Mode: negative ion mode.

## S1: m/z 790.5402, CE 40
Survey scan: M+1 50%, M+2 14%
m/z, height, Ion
59.0124, 0.08, 
78.9575, 0.30, 
140.0108, 0.14, C2H7NO4P-
196.0379, 0.07, C5H11NO5P-
229.1968, 0.05, C17H25-
283.2428, 0.17, C21H31-
283.2651, 0.80, 
327.2335, 1.00, C22H31O2-
480.3095, 0.15, C23H47NO7P-
790.5427, 0.24, C45H77NO8P- precursor
Interpretation: Fragments are those of a phosphatidylethanolamine. Mass fits PE 18:0_22:6, C45H78NO8P, as [M-H]-. Retention time: 512 s.

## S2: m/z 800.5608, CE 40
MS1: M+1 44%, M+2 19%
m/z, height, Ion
78.9576, 0.40, 
79.8804, 0.07, 
140.0110, 0.13, C2H7NO4P-
283.2438, 0.33, C21H31-
327.2336, 1.00, C22H31O2-
490.3327, 0.12, C32H44NO3-
661.3048, 0.10, 
788.1487, 0.10, 
800.5703, 0.38, 
Interpretation: Ion C47H79NO7P-, likely [M-H]- of C47H80NO7P; structure open. Retention time: 573 s.

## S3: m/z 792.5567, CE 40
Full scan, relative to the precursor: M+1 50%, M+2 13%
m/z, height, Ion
78.9575, 0.25, 
140.0107, 0.08, 
196.0376, 0.05, C5H11NO5P-
255.2335, 0.14, C16H31O2-
269.2483, 0.06, C17H33O2-
283.2644, 0.60, C18H35O2-
285.2611, 0.05, 
303.2329, 0.03, 
329.2493, 1.00, C22H33O2-
480.3088, 0.09, C23H47NO7P-
732.5590, 0.06, 
792.5580, 0.22, C45H79NO8P- precursor
Interpretation: [M-H]- of PE 18:0_22:5, C45H80NO8P (rule-based lipid annotation). Retention time: 559 s.

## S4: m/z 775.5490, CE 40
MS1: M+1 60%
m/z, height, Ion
59.0726, 0.06, 
78.9575, 0.43, 
138.9468, 0.06, 
152.9945, 0.19, 
240.7441, 0.07, 
255.2339, 0.38, 
281.2492, 0.49, C18H33O2-
283.2641, 0.18, C18H35O2-
309.2803, 1.00, C20H37O2-
669.8093, 0.09, 
723.2917, 0.09, 
775.5502, 0.90, C42H80O10P- precursor
Interpretation: Fragments are those of a phosphatidylglycerol (or its isomer BMP). Mass fits PG 36:1, C42H81O10P, as [M-H]-. Retention time: 515 s.

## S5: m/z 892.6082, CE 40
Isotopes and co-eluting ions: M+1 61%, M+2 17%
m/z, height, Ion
74.9136, 0.06, 
78.9575, 0.87, 
99.9245, 0.13, 
115.9194, 0.11, 
152.9952, 0.10, C3H6O5P-
179.8918, 0.09, 
196.8942, 0.17, 
283.2428, 0.26, C21H31-
283.2703, 0.07, 
297.2802, 0.77, C19H37O2-
327.2337, 1.00, C22H31O2-
408.0001, 0.07, 
522.3544, 0.16, C30H50O7-•
584.9894, 0.07, 
753.8051, 0.06, 
832.4452, 0.10, 
832.5878, 0.72, C48H83NO8P-
874.4744, 0.10, 
Interpretation: Fragments are those of a phosphatidylcholine. Mass fits PC 19:0_22:6, C49H86NO8P, as [M+HCOO]-. Double-bond positions are not determined. Retention time: 550 s.

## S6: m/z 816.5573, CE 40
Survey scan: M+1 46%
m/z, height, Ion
75.1040, 0.07, 
78.9575, 0.25, 
140.0108, 0.15, C2H7NO4P-
223.0382, 0.08, C7H12O6P-
232.0558, 0.08, 
256.2474, 0.09, 
283.2439, 0.31, C21H31-
309.2805, 0.76, C20H37O2-
311.7013, 0.09, 
327.2335, 1.00, C22H31O2-
539.7649, 0.10, 
556.6929, 0.09, 
579.1636, 0.09, 
686.5439, 0.10, 
816.5558, 0.18, C47H79NO8P- precursor
Interpretation: Lipid: PE 20:1_22:6 (C47H80NO8P, [M-H]-). Retention time: 509 s.

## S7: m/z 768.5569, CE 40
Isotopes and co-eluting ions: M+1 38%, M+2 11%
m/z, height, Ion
73.9128, 0.04, 
78.9574, 0.17, 
140.0101, 0.07, 
182.0247, 0.04, 
279.2330, 0.82, C18H31O2-
281.2490, 0.18, C18H33O2-
304.2373, 0.08, 
305.2470, 0.05, 
307.2650, 0.29, C20H35O2-
309.2799, 1.00, C20H37O2-
491.0485, 0.05, 
575.9545, 0.05, 
584.7577, 0.05, 
768.5518, 0.23, C43H79NO8P- precursor
Interpretation: Ion C43H79NO8P-, likely [M-H]- of C43H80NO8P; structure open. Class: Glycerophospholipids. Retention time: 573 s.

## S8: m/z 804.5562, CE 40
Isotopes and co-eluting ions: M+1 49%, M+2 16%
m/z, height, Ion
78.9576, 0.44, 
83.0487, 0.11, 
140.0103, 0.18, 
180.0311, 0.10, C8H6NO4-
230.0377, 0.09, 
255.2332, 0.29, C16H31O2-
281.2485, 1.00, C18H33O2-
283.2430, 0.23, C21H31-
290.6924, 0.09, 
297.2790, 0.66, C19H37O2-
327.2333, 0.92, C22H31O2-
518.9623, 0.11, 
645.6290, 0.12, 
654.6138, 0.12, 
728.3799, 0.10, 
732.2945, 0.11, 
744.5549, 0.52, 
804.5554, 0.28, C46H79NO8P- precursor
Interpretation: PE 19:0_22:6, C46H80NO8P, [M-H]-; phosphatidylethanolamine by its class-specific fragments. Retention time: 552 s.

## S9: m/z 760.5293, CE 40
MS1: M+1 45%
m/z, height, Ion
59.0122, 0.07, 
78.9575, 0.39, 
140.0108, 0.08, C2H7NO4P-
196.0374, 0.05, C5H11NO5P-
229.1964, 0.05, C17H25-
253.2547, 0.07, 
283.2428, 0.33, C21H31-
327.2336, 1.00, C22H31O2-
432.2885, 0.08, C22H43NO5P-
450.2998, 0.22, 
760.5302, 0.23, C44H75NO7P- precursor
Interpretation: Ion C44H75NO7P-, likely [M-H]- of C44H76NO7P; structure open. Class: Glycerophospholipids. Retention time: 501 s.

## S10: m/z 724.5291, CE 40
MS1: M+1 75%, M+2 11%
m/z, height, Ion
78.9575, 0.13, 
279.2329, 1.00, C18H31O2-
281.2486, 0.04, 
462.2997, 0.07, C23H45NO6P-
724.5283, 0.15, C41H75NO7P- precursor
Interpretation: Ion C41H75NO7P-, likely [M-H]- of C41H76NO7P; structure open. Retention time: 511 s.

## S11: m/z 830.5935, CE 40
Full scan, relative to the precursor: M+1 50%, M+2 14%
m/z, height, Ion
78.9575, 0.10, 
279.2329, 1.00, C18H31O2-
283.2642, 0.39, C18H35O2-
508.3407, 0.05, C25H51NO7P-
770.5730, 0.44, 
Interpretation: Lipid: PC 18:0_18:2 (C44H84NO8P, [M+HCOO]-). Double-bond positions are not determined. Retention time: 525 s.

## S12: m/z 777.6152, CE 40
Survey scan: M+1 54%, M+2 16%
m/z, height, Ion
78.9575, 1.00, 
168.0422, 0.25, C4H11NO4P-
251.0407, 0.06, 
281.2495, 0.12, 
282.2521, 0.09, 
283.2595, 0.06, 
429.4496, 0.05, 
488.3931, 0.05, 
576.5799, 0.06, 
584.6745, 0.05, 
646.4993, 0.06, 
685.5126, 0.06, 
717.5947, 0.63, 
Interpretation: sphingomyelin; SM 36:0;O2; C41H85N2O6P; [M+HCOO]-. Only the total of carbons and double bonds is known. Retention time: 525 s.

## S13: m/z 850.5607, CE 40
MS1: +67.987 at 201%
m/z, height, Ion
78.9575, 0.62, 
118.8398, 0.27, 
255.2338, 0.59, 
283.2663, 0.41, 
327.2342, 0.57, 
329.2494, 1.00, C22H33O2-
468.4116, 0.36, 
540.9642, 0.36, 
656.2490, 0.37, 
790.5372, 0.80, C45H77NO8P-
850.5651, 0.34, C47H81NO10P- precursor
Interpretation: phosphatidylcholine; PC 16:0_22:6; C46H80NO8P; [M+HCOO]-. Double-bond positions are not determined. Retention time: 493 s.

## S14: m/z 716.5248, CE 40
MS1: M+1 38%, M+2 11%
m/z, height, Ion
78.9577, 0.09, 
140.0106, 0.04, 
253.2179, 0.15, C16H29O2-
255.2334, 0.32, C16H31O2-
281.2486, 1.00, C18H33O2-
283.2648, 0.04, 
452.2757, 0.04, 
716.5251, 0.18, C39H75NO8P- precursor
Interpretation: [M-H]- of PE 16:0_18:1, C39H76NO8P (rule-based lipid annotation). Retention time: 539 s.

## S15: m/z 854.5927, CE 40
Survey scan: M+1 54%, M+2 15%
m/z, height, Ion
78.9575, 0.16, 
168.0423, 0.05, C4H11NO4P-
224.0690, 0.04, 
259.2433, 0.05, C19H31-
283.2641, 0.54, C18H35O2-
303.2330, 1.00, C20H31O2-
508.3404, 0.10, C25H51NO7P-
794.5728, 0.51, 
Interpretation: PC 18:0_20:4, C46H84NO8P, [M+HCOO]-; phosphatidylcholine by its class-specific fragments. Retention time: 499 s.

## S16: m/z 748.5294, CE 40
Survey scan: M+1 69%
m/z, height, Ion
78.9575, 0.29, 
285.2590, 0.21, C21H33-
301.2186, 0.15, 
329.2497, 1.00, 
351.8812, 0.08, 
436.2824, 0.14, C21H43NO6P-
551.8312, 0.08, 
601.4850, 0.09, 
748.5320, 0.17, C43H75NO7P- precursor
Interpretation: Ion C43H75NO7P-, likely [M-H]- of C43H76NO7P; structure open. Retention time: 528 s.

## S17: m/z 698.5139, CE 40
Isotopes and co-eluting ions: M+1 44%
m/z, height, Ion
78.9576, 0.10, 
140.0107, 0.03, 
255.2333, 0.05, C16H31O2-
279.2330, 1.00, C18H31O2-
436.2855, 0.08, 
698.5143, 0.15, C39H73NO7P- precursor
Interpretation: Ion C39H73NO7P-, likely [M-H]- of C39H74NO7P; structure open. Retention time: 499 s.

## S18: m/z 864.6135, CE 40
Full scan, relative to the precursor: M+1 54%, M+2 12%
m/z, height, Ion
71.9835, 0.12, 
78.9577, 0.41, 
98.9555, 0.12, 
211.0154, 0.13, 
283.2437, 0.28, C21H31-
325.6627, 0.13, 
327.2322, 0.86, C22H31O2-
476.7255, 0.13, 
494.3641, 0.26, C32H48NO3-
502.4268, 0.16, C32H56NO3-
653.0264, 0.12, 
804.5931, 1.00, C47H83NO7P-
Interpretation: [M+HCOO]- of PC O-40:6, C48H86NO7P. Retention time: 554 s.

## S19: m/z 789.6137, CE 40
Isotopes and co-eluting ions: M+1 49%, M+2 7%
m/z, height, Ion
78.9575, 1.00, 
168.0418, 0.27, C8H8O4-•
729.5940, 0.62, 
Interpretation: SM 37:1;O2, C42H85N2O6P, [M+HCOO]-; sphingomyelin by its class-specific fragments. Sum composition; the individual chains are not resolved. Retention time: 540 s.

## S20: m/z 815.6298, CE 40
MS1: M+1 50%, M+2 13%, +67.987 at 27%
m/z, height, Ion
78.9575, 1.00, 
115.9194, 0.14, 
158.9736, 0.04, 
166.9815, 0.04, 
168.0425, 0.27, C4H11NO4P-
755.6074, 0.65, C43H84N2O6P-
Interpretation: SM 39:2;O2, C44H87N2O6P, [M+HCOO]-; sphingomyelin by its class-specific fragments. Sum composition; the individual chains are not resolved. Retention time: 567 s.

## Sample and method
Organism or sample type: Mus musculus
MS platform: Thermo Q Exactive Plus Orbitrap
Sample metadata: material: heart; treatment: transverse aortic constriction; time: 8 weeks post-surgery; genotype: Fgf21 floxed control (wild type); method: negative ion mode, reversed phase C18
Study: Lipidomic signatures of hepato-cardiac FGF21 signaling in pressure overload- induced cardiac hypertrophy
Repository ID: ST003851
